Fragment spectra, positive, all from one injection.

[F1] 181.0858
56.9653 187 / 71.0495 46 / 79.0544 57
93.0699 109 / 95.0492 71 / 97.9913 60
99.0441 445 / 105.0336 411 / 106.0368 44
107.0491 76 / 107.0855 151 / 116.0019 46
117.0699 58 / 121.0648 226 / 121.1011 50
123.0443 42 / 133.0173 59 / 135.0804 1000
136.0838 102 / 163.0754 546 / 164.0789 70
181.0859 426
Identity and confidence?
Composition C10H13O3+; not identified further. RT = 2.9 min.
Peak assignments: 71.0495: C4H7O+; 79.0544: C6H7+; 93.0699: C7H9+ (C3H4O3 lost); 95.0492: C6H7O+ (C4H6O2 lost); 99.0441: C5H7O2+ (C5H6O lost); 105.0336: C7H5O+ (C3H8O2 lost); 107.0491: C7H7O+ (C3H6O2 lost); 107.0855: C8H11+ (C2H2O3 lost); 117.0699: C9H9+ (CH2O2 + H2O lost); 121.0648: C8H9O+ (C2H4O2 lost); 123.0443: C7H7O2+ (C3H6O lost); 135.0804: C9H11O+ (CH2O2 lost); 163.0754: C10H11O2+ (H2O lost); 181.0859: C10H13O3+ (precursor)

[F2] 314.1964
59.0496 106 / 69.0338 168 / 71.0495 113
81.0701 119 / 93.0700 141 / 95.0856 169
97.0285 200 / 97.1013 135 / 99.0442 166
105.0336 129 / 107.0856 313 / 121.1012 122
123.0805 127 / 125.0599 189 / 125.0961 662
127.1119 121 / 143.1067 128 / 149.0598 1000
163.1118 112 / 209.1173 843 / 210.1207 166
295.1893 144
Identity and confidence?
Composition C16H28NO5+; not identified further. This ion alone may not settle the call. RT = 2.8 min.
Peak assignments: 59.0496: C3H7O+; 69.0338: C4H5O+; 71.0495: C4H7O+; 81.0701: C6H9+; 93.0700: C7H9+; 95.0856: C7H11+; 97.0285: C5H5O2+; 97.1013: C7H13+; 99.0442: C5H7O2+; 105.0336: C7H5O+; 107.0856: C8H11+; 121.1012: C9H13+; 123.0805: C8H11O+; 125.0599: C7H9O2+; 125.0961: C8H13O+; 127.1119: C8H15O+; 143.1067: C8H15O2+; 149.0598: C9H9O2+; 163.1118: C11H15O+; 209.1173: C12H17O3+

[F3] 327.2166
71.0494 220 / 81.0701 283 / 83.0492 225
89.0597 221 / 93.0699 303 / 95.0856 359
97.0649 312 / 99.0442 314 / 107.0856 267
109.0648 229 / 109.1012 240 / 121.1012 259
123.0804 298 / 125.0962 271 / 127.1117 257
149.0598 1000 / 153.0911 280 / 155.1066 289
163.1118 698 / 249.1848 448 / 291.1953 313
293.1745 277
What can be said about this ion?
Composition C18H31O5+; not identified further. RT = 2.8 min.
Peak assignments: 71.0494: C4H7O+; 81.0701: C6H9+; 83.0492: C5H7O+; 93.0699: C7H9+; 95.0856: C7H11+; 97.0649: C6H9O+; 99.0442: C5H7O2+; 107.0856: C8H11+; 109.0648: C7H9O+; 109.1012: C8H13+; 121.1012: C9H13+; 123.0804: C8H11O+; 125.0962: C8H13O+; 127.1117: C8H15O+; 149.0598: C9H9O2+; 153.0911: C9H13O2+; 155.1066: C9H15O2+; 163.1118: C11H15O+; 249.1848: C16H25O2+ (C2H6O3 lost); 291.1953: C18H27O3+ (2 H2O lost); 293.1745: C17H25O4+ (CH6O lost)

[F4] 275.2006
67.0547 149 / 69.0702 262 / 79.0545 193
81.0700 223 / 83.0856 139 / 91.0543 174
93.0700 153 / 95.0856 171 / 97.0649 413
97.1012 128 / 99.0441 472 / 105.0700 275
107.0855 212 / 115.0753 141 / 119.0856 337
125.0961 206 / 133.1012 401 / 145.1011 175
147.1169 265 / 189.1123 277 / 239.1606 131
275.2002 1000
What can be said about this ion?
Composition C18H27O2+; not identified further. RT = 2.8 min.
Peak assignments: 67.0547: C5H7+; 69.0702: C5H9+; 79.0545: C6H7+; 81.0700: C6H9+; 83.0856: C6H11+; 91.0543: C7H7+; 93.0700: C7H9+; 95.0856: C7H11+; 97.0649: C6H9O+; 97.1012: C7H13+; 99.0441: C5H7O2+; 105.0700: C8H9+; 107.0855: C8H11+; 115.0753: C6H11O2+; 119.0856: C9H11+; 125.0961: C8H13O+; 133.1012: C10H13+; 145.1011: C11H13+; 147.1169: C11H15+; 275.2002: C18H27O2+ (precursor)

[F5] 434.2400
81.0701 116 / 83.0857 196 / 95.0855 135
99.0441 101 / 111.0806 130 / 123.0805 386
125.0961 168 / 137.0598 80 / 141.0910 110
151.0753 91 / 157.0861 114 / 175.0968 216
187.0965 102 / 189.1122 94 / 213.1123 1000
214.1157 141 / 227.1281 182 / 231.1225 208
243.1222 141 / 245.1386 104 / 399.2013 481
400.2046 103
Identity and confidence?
C20H36NO9+; most likely C20H32O9 as [M+NH4]+. No structure assigned. RT = 2.8 min.
Peak assignments: 81.0701: C6H9+; 83.0857: C6H11+; 95.0855: C7H11+; 99.0441: C5H7O2+; 111.0806: C7H11O+; 123.0805: C8H11O+; 125.0961: C8H13O+; 137.0598: C8H9O2+; 141.0910: C8H13O2+; 151.0753: C9H11O2+; 157.0861: C8H13O3+; 175.0968: C8H15O4+; 187.0965: C9H15O4+; 189.1122: C9H17O4+; 213.1123: C11H17O4+; 227.1281: C12H19O4+; 231.1225: C11H19O5+; 243.1222: C12H19O5+; 245.1386: C12H21O5+; 399.2013: C20H31O8+ (H2O + NH3 lost)

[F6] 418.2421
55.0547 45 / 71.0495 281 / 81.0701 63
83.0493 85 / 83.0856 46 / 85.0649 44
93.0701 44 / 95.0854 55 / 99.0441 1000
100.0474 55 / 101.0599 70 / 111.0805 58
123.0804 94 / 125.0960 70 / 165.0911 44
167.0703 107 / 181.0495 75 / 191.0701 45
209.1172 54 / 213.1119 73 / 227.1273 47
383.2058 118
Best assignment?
C20H36NO8+; most likely C20H32O8 as [M+NH4]+. No structure assigned. RT = 2.8 min.
Peak assignments: 55.0547: C4H7+; 71.0495: C4H7O+; 81.0701: C6H9+; 83.0493: C5H7O+; 83.0856: C6H11+; 85.0649: C5H9O+; 93.0701: C7H9+; 95.0854: C7H11+; 99.0441: C5H7O2+; 101.0599: C5H9O2+; 111.0805: C7H11O+; 123.0804: C8H11O+; 125.0960: C8H13O+; 165.0911: C10H13O2+; 167.0703: C9H11O3+; 181.0495: C9H9O4+; 191.0701: C11H11O3+; 209.1172: C12H17O3+; 213.1119: C11H17O4+; 227.1273: C12H19O4+; 383.2058: C20H31O7+ (H2O + NH3 lost)

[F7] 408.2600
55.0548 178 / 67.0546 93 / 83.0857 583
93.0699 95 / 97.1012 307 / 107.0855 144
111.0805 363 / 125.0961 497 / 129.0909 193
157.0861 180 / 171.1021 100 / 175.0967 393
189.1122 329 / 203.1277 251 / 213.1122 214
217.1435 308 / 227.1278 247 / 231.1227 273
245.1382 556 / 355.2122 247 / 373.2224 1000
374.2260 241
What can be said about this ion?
C19H38NO8+; most likely C19H34O8 as [M+NH4]+. No structure assigned. RT = 2.8 min.
Peak assignments: 55.0548: C4H7+; 67.0546: C5H7+; 83.0857: C6H11+; 93.0699: C7H9+; 97.1012: C7H13+; 107.0855: C8H11+; 111.0805: C7H11O+; 125.0961: C8H13O+; 129.0909: C7H13O2+; 157.0861: C8H13O3+; 171.1021: C9H15O3+; 175.0967: C8H15O4+; 189.1122: C9H17O4+; 203.1277: C10H19O4+; 213.1122: C11H17O4+; 217.1435: C11H21O4+; 231.1227: C11H19O5+; 245.1382: C12H21O5+; 355.2122: C19H31O6+ (2 H2O + NH3 lost); 373.2224: C19H33O7+ (H2O + NH3 lost)

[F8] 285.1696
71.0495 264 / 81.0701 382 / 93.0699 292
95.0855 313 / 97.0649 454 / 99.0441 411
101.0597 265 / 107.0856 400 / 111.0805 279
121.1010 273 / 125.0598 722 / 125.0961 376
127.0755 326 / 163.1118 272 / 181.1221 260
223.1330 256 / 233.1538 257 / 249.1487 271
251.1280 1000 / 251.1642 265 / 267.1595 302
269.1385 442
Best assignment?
Composition C15H25O5+; not identified further. RT = 2.8 min.
Peak assignments: 71.0495: C4H7O+; 81.0701: C6H9+; 93.0699: C7H9+; 95.0855: C7H11+; 97.0649: C6H9O+; 99.0441: C5H7O2+; 101.0597: C5H9O2+; 107.0856: C8H11+; 111.0805: C7H11O+; 121.1010: C9H13+; 125.0598: C7H9O2+; 125.0961: C8H13O+; 127.0755: C7H11O2+; 163.1118: C11H15O+; 181.1221: C11H17O2+; 223.1330: C13H19O3+ (C2H6O2 lost); 249.1487: C15H21O3+ (2 H2O lost); 251.1280: C14H19O4+ (CH6O lost); 267.1595: C15H23O4+ (H2O lost); 269.1385: C14H21O5+ (CH4 lost)

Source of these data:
Organism or sample type: Homo sapiens
Instrument: Q Exactive
Study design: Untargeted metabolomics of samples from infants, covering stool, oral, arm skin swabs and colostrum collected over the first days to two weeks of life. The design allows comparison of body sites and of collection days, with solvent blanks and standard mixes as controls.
Time: day 4
Method: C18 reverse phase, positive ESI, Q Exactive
Material: oral cavity swab
Extract: ethanol-water (9:1)
